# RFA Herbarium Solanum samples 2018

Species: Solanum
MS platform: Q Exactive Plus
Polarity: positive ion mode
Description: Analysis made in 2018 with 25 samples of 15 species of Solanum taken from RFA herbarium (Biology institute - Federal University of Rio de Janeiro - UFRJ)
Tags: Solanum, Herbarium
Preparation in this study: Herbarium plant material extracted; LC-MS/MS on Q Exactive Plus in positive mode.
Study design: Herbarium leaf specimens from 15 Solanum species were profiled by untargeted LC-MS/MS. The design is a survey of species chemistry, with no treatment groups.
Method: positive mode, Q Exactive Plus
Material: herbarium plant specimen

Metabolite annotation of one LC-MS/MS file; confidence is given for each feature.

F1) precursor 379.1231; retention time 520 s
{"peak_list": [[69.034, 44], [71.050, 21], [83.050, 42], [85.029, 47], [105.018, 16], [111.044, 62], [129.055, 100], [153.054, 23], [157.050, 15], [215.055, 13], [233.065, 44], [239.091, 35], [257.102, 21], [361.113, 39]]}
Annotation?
Best ion formula, uncertain: C15H23O11+.
Assigned peaks: 69.034 C4H5O+ | 71.050 C4H7O+ | 83.050 C5H7O+ | 85.029 C4H5O2+ | 105.018 C3H5O4+ | 111.044 C6H7O2+ | 129.055 C6H9O3+ | 153.054 C8H9O3+ | 157.050 C7H9O4+ | 215.055 C9H11O6+ | 233.065 C9H13O7+ | 239.091 C12H15O5+ | 257.102 C12H17O6+ | 361.113 C15H21O10+

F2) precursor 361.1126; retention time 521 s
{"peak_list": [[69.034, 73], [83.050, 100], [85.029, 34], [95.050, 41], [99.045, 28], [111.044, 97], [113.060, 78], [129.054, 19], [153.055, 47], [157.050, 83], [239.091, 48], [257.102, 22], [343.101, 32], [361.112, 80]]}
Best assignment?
Best ion formula, uncertain: C15H21O10+. Possibly an in-source product of F1.
Assigned peaks: 69.034 C4H5O+ | 83.050 C5H7O+ | 85.029 C4H5O2+ | 95.050 C6H7O+ | 99.045 C5H7O2+ | 111.044 C6H7O2+ | 113.060 C6H9O2+ | 129.054 C6H9O3+ | 153.055 C8H9O3+ | 157.050 C7H9O4+ | 239.091 C12H15O5+ | 257.102 C12H17O6+ | 361.112 C15H21O10+ precursor

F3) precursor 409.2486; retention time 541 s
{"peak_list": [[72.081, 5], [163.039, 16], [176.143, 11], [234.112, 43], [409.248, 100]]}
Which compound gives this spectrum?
Best ion formula, uncertain: C25H33N2O3+.
Assigned peaks: 72.081 C4H10N+ | 163.039 C9H7O3+ | 176.143 C12H18N+ | 234.112 C13H16NO3+ | 409.248 C25H33N2O3+ precursor
